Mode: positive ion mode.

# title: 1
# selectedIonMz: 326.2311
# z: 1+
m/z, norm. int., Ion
86.097, 1.00, C5H12N+
93.070, 0.14, C7H9+
132.102, 0.83, C6H14NO2+
133.101, 0.15, C10H13+
135.117, 0.18, C10H15+
149.133, 0.13, C11H17+
177.127, 0.15, C12H17O+
262.216, 0.09, C17H28NO+
308.222, 0.09, C18H30NO3+
326.233, 0.10, C18H32NO4+ (precursor)
Result: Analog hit: JA-L-Ile | CCC=CCC1C(=O)CCC1CC(=O)NC(C(=O)O)C(C)CC | [M+H]+ | delta +2.0157 | +H2. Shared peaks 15, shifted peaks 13. Formula C18H31NO4, [M+H]+. The link is tentative. RT = 3.9 min

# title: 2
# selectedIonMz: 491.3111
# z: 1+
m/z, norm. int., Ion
84.081, 0.74, C5H10N+
86.097, 1.00, C5H12N+
116.071, 0.29, C5H10NO2+
128.071, 0.17, C6H10NO2+
130.086, 0.33, C6H12NO2+
183.186, 0.18, C11H23N2+
234.149, 0.28, C14H20NO2+
255.170, 0.25, C13H23N2O3+
473.301, 0.58, C27H41N2O5+
474.304, 0.21, 
Result: Ion formula C27H43N2O6+; adduct and structure open. Estimated probability 0.97. RT = 4.0 min

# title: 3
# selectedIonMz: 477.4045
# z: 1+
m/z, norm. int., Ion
81.070, 0.09, C6H9+
84.081, 0.09, C5H10N+
86.097, 0.50, C5H12N+
103.123, 0.13, C5H15N2+
118.086, 0.12, C5H12NO2+
441.384, 0.50, C29H49N2O+
442.388, 0.20, 
459.395, 0.41, C29H51N2O2+
460.399, 0.10, 
477.405, 1.00, C29H53N2O3+ (precursor)
Result: Likely formula C29H52N2O3 ([M+H]+, ion C29H53N2O3+). Likely class: Steroids and steroid derivatives. Estimated probability 0.94. RT = 4.0 min.
Possible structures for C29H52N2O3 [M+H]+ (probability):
- 19% CC(CCC(=O)NCCCCCN)C1CCC2C3CC(O)C4CC(O)CCC4(C)C3CCC12C (in silico)
- 81% not listed

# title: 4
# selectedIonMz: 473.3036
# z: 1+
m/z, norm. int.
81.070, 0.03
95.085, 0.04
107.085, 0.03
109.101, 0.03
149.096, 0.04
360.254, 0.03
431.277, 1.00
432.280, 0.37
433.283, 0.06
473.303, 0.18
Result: Not annotated. RT = 4.0 min

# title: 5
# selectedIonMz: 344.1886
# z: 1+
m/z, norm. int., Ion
81.070, 0.31, C6H9+
95.086, 0.35, C7H11+
105.034, 0.29, C7H5O+
155.143, 0.45, C10H19O+
163.076, 0.34, C10H11O2+
222.186, 0.96, C14H24NO+
223.169, 0.40, C14H23O2+
239.146, 1.00, C14H23OS+
240.196, 0.24, C14H26NO2+
344.190, 0.75, C17H30NO4S+ (precursor)
Result: Likely formula C17H29NO4S ([M+H]+, ion C17H30NO4S+). Likely class: Carboxylic acids and derivatives. Estimated probability 0.76. RT = 4.2 min

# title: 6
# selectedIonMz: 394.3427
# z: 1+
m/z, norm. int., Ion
72.081, 0.07, C4H10N+
100.076, 1.00, C5H10NO+
101.079, 0.05, 
109.101, 0.04, 
171.149, 0.04, C9H19N2O+
264.232, 0.05, C17H30NO+
278.247, 0.11, C18H32NO+
348.290, 0.06, C22H38NO2+
377.320, 0.05, 
394.343, 0.82, C23H44N3O2+ (precursor)
Result: Likely formula C23H43N3O2 ([M+H]+, ion C23H44N3O2+). Estimated probability 0.93. RT = 4.2 min.
Possible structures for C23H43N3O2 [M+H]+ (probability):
- 15% CCCCCC=CCC=CCCCC(=O)NCCCCNCCCNC(C)=O (in silico)
- 85% not listed

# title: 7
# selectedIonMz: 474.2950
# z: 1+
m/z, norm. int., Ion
69.070, 0.06, C5H9+
70.066, 0.06, C4H8N+
86.097, 1.00, C5H12N+
95.086, 0.07, C7H11+
109.101, 0.06, C8H13+
116.071, 0.43, C5H10NO2+
149.096, 0.14, C10H13O+
218.154, 0.24, C14H20NO+
229.155, 0.20, C11H21N2O3+
246.148, 0.20, C15H20NO2+
Result: Ion formula C26H40N3O5+; adduct and structure open. Likely class: Carboxylic acids and derivatives. Estimated probability 0.95. RT = 4.3 min

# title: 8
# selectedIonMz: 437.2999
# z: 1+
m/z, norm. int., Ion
97.101, 0.17, C7H13+
125.096, 0.18, C8H13O+
204.175, 1.00, C14H22N+
267.206, 0.84, C15H27N2O2+
276.195, 0.68, C17H26NO2+
277.197, 0.13, 
321.217, 0.17, C18H29N2O3+
339.228, 0.42, C18H31N2O4+
355.263, 0.21, 
437.300, 0.54, C24H41N2O5+ (precursor)
Result: Ion formula probably C24H41N2O5+. Estimated probability 0.64. RT = 4.3 min

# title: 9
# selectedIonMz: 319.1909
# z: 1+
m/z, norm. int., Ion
91.054, 0.13, C7H7+
125.096, 0.08, C8H13O+
149.096, 0.13, C10H13O+
165.091, 1.00, C10H13O2+
166.094, 0.11, 
177.091, 0.09, C11H13O2+
203.107, 0.22, C13H15O2+
283.169, 0.17, C19H23O2+
301.179, 0.24, C19H25O3+
319.195, 0.11, 
Result: Ion formula C19H27O4+; adduct and structure open. Estimated probability 1.00. RT = 4.3 min

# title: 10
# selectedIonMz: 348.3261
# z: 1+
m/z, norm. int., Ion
58.066, 0.16, C3H8N+
72.081, 0.02, C4H10N+
81.070, 0.01, 
91.054, 0.47, C7H7+
92.058, 0.03, 
95.086, 0.01, 
256.263, 0.23, C16H34NO+
257.267, 0.05, 
277.216, 0.01, 
348.326, 1.00, C23H42NO+ (precursor)
Result: Ion formula C23H42NO+; adduct and structure open. Likely class: Benzene and substituted derivatives. Estimated probability 1.00. RT = 4.3 min

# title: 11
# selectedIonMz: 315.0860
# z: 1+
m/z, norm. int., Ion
81.070, 0.03, C6H9+
95.086, 0.03, 
105.034, 0.06, C7H5O+
137.060, 0.05, C8H9O2+
148.052, 0.07, C9H8O2+•
149.060, 0.40, C9H9O2+
150.063, 0.05, 
283.060, 0.03, C16H11O5+
300.062, 0.09, C16H12O6+•
315.086, 1.00, C17H15O6+ (precursor)
Result: Likely formula C17H14O6 ([M+H]+, ion C17H15O6+). Estimated probability 0.98. RT = 4.4 min.
Possible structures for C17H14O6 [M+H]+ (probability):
- 6% COc1ccc(C=C2Oc3c(ccc(O)c3O)C2=O)c(OC)c1
- 5% COc1ccc(C=C2Oc3cc(O)cc(O)c3C2=O)c(OC)c1
- 89% not listed

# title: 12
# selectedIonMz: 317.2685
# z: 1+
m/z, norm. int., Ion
55.055, 0.32, C4H7+
69.070, 0.85, C5H9+
81.070, 0.53, C6H9+
83.086, 0.81, C6H11+
95.086, 0.57, C7H11+
97.101, 1.00, C7H13+
109.101, 0.41, C8H13+
111.117, 0.43, C8H15+
245.226, 0.40, 
263.237, 0.46, C18H31O+
Result: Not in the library, but it fragments like FA 18:1;O2 offset by +2.0157 = +H2. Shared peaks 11, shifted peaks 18. So [M+H]+ of C18H36O4. The scaffold is a hypothesis. RT = 4.5 min

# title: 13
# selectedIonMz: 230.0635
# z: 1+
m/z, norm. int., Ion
149.072, 0.01, 
169.052, 0.01, 
197.084, 0.01, C13H11NO+•
202.032, 0.11, C11H8NOS+
203.036, 0.02, 
230.064, 1.00, C13H12NOS+ (precursor)
Result: Likely formula C13H11NOS ([M+H]+, ion C13H12NOS+). Estimated probability 0.91. RT = 4.6 min.
Possible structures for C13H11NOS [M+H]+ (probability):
- 13% CCN1C(=O)c2cccc3c(S)ccc1c23 (in silico)
- 87% not listed

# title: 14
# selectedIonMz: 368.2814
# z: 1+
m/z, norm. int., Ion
60.081, 0.14, C3H10N+
69.070, 0.06, C5H9+
81.070, 0.10, C6H9+
85.029, 1.00, C4H5O2+
95.086, 0.09, C7H11+
109.101, 0.07, C8H13+
133.101, 0.06, C10H13+
187.037, 0.14, 
189.164, 0.07, C14H21+
368.280, 0.45, C21H38NO4+ (precursor)
Result: Ion formula C21H38NO4+; adduct and structure open. Likely class: Fatty Acyls. Estimated probability 1.00. RT = 4.6 min

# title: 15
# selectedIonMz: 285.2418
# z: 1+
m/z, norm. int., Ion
69.070, 0.94, C5H9+
81.070, 0.77, C6H9+
83.086, 0.73, C6H11+
95.086, 1.00, C7H11+
97.101, 0.81, C7H13+
109.101, 0.52, C8H13+
121.101, 0.69, C9H13+
135.117, 0.58, C10H15+
217.195, 0.56, C16H25+
235.206, 0.42, C16H27O+
Result: Ion formula C17H33O3+; adduct and structure open. Likely class: Fatty Acyls. Estimated probability 1.00. RT = 4.7 min

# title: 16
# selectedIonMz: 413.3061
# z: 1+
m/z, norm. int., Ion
81.070, 0.42, C6H9+
95.086, 0.62, C7H11+
109.101, 0.43, C8H13+
121.101, 0.37, C9H13+
145.101, 0.42, C11H13+
147.117, 0.36, C11H15+
159.117, 0.59, C12H15+
161.133, 0.33, C12H17+
395.293, 1.00, C27H39O2+
413.307, 0.36, C27H41O3+ (precursor)
Result: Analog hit: 9-acetyl-17-hydroxy-10,14-dimethyl-20-oxahexacyclo[11.9.0.0<2,10>.0<4,9>.0<14, 19>.0<19,21>]docosane | CC(=O)C12CCCCC1CC1C3CC4OC45CC(O)CCC5(C)C3CCC12C | [M+H-H2O]+ | delta +44.0262 | +C2H4O. 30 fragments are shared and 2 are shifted. That gives C27H41O3+. The link is tentative. RT = 4.7 min

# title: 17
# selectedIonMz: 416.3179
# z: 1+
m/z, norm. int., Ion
81.070, 0.22, C6H9+
95.086, 0.21, C7H11+
109.101, 0.20, C8H13+
119.086, 0.67, C9H11+
121.101, 0.24, C9H13+
135.117, 0.42, C10H15+
147.117, 0.28, C11H15+
161.132, 0.24, C12H17+
357.279, 1.00, C24H37O2+
358.282, 0.32, 
Result: Ion formula C26H42NO3+; adduct and structure open. Likely class: Steroids and steroid derivatives. Estimated probability 0.96. RT = 4.7 min

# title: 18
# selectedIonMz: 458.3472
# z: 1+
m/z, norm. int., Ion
60.081, 0.21, C3H10N+
81.070, 0.24, C6H9+
85.029, 1.00, C4H5O2+
93.070, 0.15, C7H9+
95.086, 0.30, C7H11+
109.101, 0.22, C8H13+
121.101, 0.21, C9H13+
149.096, 0.60, C10H13O+
189.127, 0.17, C13H17O+
458.349, 0.85, C25H48NO6+ (precursor)
Result: Lipid: CAR 18:1;O2 (C25H47NO6, [M+H]+). The places of the oxygens and of any double bond are not determined. RT = 4.7 min

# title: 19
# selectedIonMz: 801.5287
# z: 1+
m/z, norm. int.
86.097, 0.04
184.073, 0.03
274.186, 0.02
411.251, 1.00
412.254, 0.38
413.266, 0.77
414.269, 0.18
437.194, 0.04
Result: Unknown. RT = 4.8 min

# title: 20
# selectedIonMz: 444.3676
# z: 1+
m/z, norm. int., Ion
60.081, 0.13, C3H10N+
81.070, 0.07, C6H9+
85.029, 1.00, C4H5O2+
95.086, 0.09, C7H11+
109.101, 0.08, C8H13+
119.086, 0.08, C9H11+
151.075, 0.33, C9H11O2+
191.107, 0.41, C12H15O2+
192.110, 0.07, 
444.370, 0.51, C25H50NO5+ (precursor)
Result: [M+H]+ of CAR 18:0;O, C25H49NO5 (rule-based lipid annotation). The places of the oxygens and of any double bond are not determined. RT = 4.8 min

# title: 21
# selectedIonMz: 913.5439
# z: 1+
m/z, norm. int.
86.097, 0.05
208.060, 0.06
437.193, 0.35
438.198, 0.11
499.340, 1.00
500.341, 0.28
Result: Unassigned. RT = 4.9 min

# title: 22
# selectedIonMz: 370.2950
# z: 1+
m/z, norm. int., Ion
60.081, 0.13, C3H10N+
85.029, 1.00, C4H5O2+
86.032, 0.04, 
95.086, 0.03, 
109.101, 0.03, 
121.101, 0.03, 
144.102, 0.03, 
268.263, 0.03, 
311.221, 0.05, C18H31O4+
370.295, 0.40, C21H40NO4+ (precursor)
Result: Level 3: CAR 14:1 | C21H39NO4 | [M+H]+. RT = 4.9 min

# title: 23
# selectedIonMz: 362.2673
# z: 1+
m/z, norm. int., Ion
57.070, 0.10, C4H9+
69.070, 0.06, C5H9+
81.070, 0.07, C6H9+
83.086, 0.03, C6H11+
93.070, 0.02, C7H9+
95.086, 0.07, C7H11+
109.101, 0.05, C8H13+
149.023, 0.07, C8H5O3+
151.076, 0.03, C9H11O2+
362.268, 1.00, C22H36NO3+ (precursor)
Result: Ion formula probably C22H36NO3+. Estimated probability 0.80. RT = 4.9 min

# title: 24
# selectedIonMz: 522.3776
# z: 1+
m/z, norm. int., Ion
60.081, 0.23, C3H10N+
85.029, 1.00, C4H5O2+
123.044, 0.60, C7H7O2+
144.102, 0.06, C7H14NO2+
149.096, 0.09, C10H13O+
189.127, 0.04, C13H17O+
361.274, 0.25, C23H37O3+
362.277, 0.07, 
463.308, 0.04, C27H43O6+
522.379, 0.55, C30H52NO6+ (precursor)
Result: Likely formula C30H51NO6 ([M+H]+, ion C30H52NO6+). Likely class: Fatty Acyls. Estimated probability 0.96. RT = 4.9 min.
Possible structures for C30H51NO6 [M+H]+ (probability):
- 18% C[N+](C)(C)CC(CC(=O)[O-])OC(=O)CCCCCCCCCCCCCCCCc1cc(O)cc(O)c1 (in silico)
- 3% CC(CCCCCCCCCCCCCCc1cc(O)cc(O)c1)C(=O)OC(CC(=O)[O-])C[N+](C)(C)C (in silico)
- 79% not listed

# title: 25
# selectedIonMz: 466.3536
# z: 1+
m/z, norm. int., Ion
81.070, 0.18, C6H9+
95.086, 0.20, C7H11+
107.086, 0.13, C8H11+
109.101, 0.11, C8H13+
121.101, 0.11, C9H13+
159.117, 0.13, C12H15+
395.294, 1.00, C27H39O2+
396.298, 0.33, 
413.305, 0.71, C27H41O3+
414.308, 0.26, 
Result: Likely formula C27H44O5 ([M+NH4]+, ion C27H48NO5+). Likely class: Steroids and steroid derivatives. Estimated probability 0.92. RT = 4.9 min.
Possible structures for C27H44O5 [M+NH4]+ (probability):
- 16% CC(=CCCC(C)C1CCC2C3C(O)CC4CC(O)CCC4(C)C3CC(O)C12C)C(=O)O
- 7% C=CCC1C(O)C2C(CC(O)C3(C)C(C(C)CCC(=O)O)CCC23)C2(C)CCC(O)CC12
- 77% not listed

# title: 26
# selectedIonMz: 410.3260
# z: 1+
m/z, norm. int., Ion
81.070, 0.11, C6H9+
95.086, 0.11, C7H11+
135.117, 0.13, C10H15+
215.180, 0.12, C16H23+
243.211, 0.10, 
338.256, 0.13, 
339.267, 0.13, C24H35O+
356.267, 0.30, 
357.279, 1.00, C24H37O2+
358.282, 0.29, 
Result: Tentative: Deoxycholic acid (C24H40O4, [M+NH4]+), CC(CCC(=O)O)C1CCC2C3CCC4CC(O)CCC4(C)C3CC(O)C12C, or a close isomer. Alternative with the same formula: ChenoDeoxyCholic acid (CC(CCC(=O)O)C1CCC2C3C(O)CC4CC(O)CCC4(C)C3CCC12C). (Lipids and lipid-like molecules > Steroids and steroid derivatives). RT = 4.9 min

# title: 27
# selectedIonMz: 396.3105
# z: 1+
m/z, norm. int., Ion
60.081, 0.15, C3H10N+
69.070, 0.06, C5H9+
81.070, 0.05, C6H9+
83.086, 0.04, C6H11+
85.029, 1.00, C4H5O2+
86.032, 0.04, 
95.086, 0.04, C7H11+
97.101, 0.03, 
144.102, 0.04, 
396.311, 0.43, C23H42NO4+ (precursor)
Result: Ion formula C23H42NO4+; adduct and structure open. Likely class: Fatty Acyls. Estimated probability 1.00. RT = 5.0 min

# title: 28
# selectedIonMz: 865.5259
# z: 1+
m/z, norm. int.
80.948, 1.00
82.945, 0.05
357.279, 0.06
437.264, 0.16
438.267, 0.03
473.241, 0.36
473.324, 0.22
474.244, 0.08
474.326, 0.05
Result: Not annotated. RT = 5.0 min

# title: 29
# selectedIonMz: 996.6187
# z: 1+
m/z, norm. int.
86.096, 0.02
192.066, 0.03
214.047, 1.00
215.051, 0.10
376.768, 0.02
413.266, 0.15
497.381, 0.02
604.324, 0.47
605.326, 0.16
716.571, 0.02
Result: Not annotated. RT = 5.0 min

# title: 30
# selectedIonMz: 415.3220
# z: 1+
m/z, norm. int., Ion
95.086, 0.60, C7H11+
107.085, 0.43, C8H11+
109.101, 0.46, C8H13+
119.086, 0.91, C9H11+
121.101, 0.44, C9H13+
147.117, 0.45, C11H15+
159.117, 0.58, C12H15+
161.133, 0.48, C12H17+
397.309, 1.00, C27H41O2+
415.322, 0.46, C27H43O3+ (precursor)
Result: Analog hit: 24-oxocholesterol (LMST01010133) | CC(C)C(=O)CCC(C)C1CCC2C3CC=C4CC(O)CCC4(C)C3CCC12C | [M+H-H2O]+ | delta +31.9898 | +O2. 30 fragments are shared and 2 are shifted. That gives C27H43O3+. The formula is firmer than the structure. RT = 5.1 min

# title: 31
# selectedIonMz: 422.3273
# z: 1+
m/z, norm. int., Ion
60.081, 0.18, C3H10N+
67.055, 0.16, C5H7+
81.070, 0.26, C6H9+
85.029, 1.00, C4H5O2+
95.086, 0.25, C7H11+
109.101, 0.27, C8H13+
121.101, 0.15, C9H13+
149.096, 0.89, C10H13O+
189.127, 0.35, C13H17O+
422.328, 0.57, C25H44NO4+ (precursor)
Result: Ion formula C25H44NO4+; adduct and structure open. Likely class: Fatty Acyls. Estimated probability 0.99. RT = 5.1 min

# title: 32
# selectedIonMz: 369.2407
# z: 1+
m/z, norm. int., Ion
67.055, 0.06, C5H7+
81.070, 0.11, C6H9+
95.086, 0.11, C7H11+
97.065, 0.06, C6H9O+
107.086, 0.07, C8H11+
109.101, 0.08, C8H13+
121.101, 0.07, C9H13+
147.117, 0.06, C11H15+
305.248, 0.07, 
369.242, 1.00, C24H33O3+ (precursor)
Result: Ion formula C24H33O3+; adduct and structure open. Estimated probability 0.99. RT = 5.1 min

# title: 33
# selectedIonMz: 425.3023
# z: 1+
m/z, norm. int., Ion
81.070, 0.53, C6H9+
95.086, 0.62, C7H11+
109.101, 0.46, C8H13+
121.101, 0.37, C9H13+
133.101, 0.34, C10H13+
135.080, 1.00, C9H11O+
149.096, 0.60, C10H13O+
151.075, 0.99, C9H11O2+
175.112, 0.69, C12H15O+
191.107, 0.79, C12H15O2+
Result: Ion formula C28H41O3+; adduct and structure open. Possibly formed in the source. Estimated probability 0.91. RT = 5.1 min

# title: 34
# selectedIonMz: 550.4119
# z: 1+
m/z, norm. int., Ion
60.081, 0.21, C3H10N+
67.055, 0.05, C5H7+
81.070, 0.05, C6H9+
85.029, 1.00, C4H5O2+
95.085, 0.06, C7H11+
123.044, 0.61, C7H7O2+
144.102, 0.05, C7H14NO2+
389.305, 0.20, C25H41O3+
390.308, 0.07, 
550.410, 0.53, C32H56NO6+ (precursor)
Result: Likely formula C32H55NO6 ([M+H]+, ion C32H56NO6+). Likely class: Fatty Acyls. Estimated probability 0.96. RT = 5.1 min.
Possible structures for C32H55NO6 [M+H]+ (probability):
- 23% C[N+](C)(C)CC(CC(=O)[O-])OC(=O)CCCCCCCCCCCCCCCCCCc1cc(O)cc(O)c1 (in silico)
- 77% not listed

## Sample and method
Species: Mus musculus
Mass spectrometer: Q Exactive
Strain: C57BL/6N
Method: C18 UHPLC, Q Exactive, positive mode
Material: feces
Data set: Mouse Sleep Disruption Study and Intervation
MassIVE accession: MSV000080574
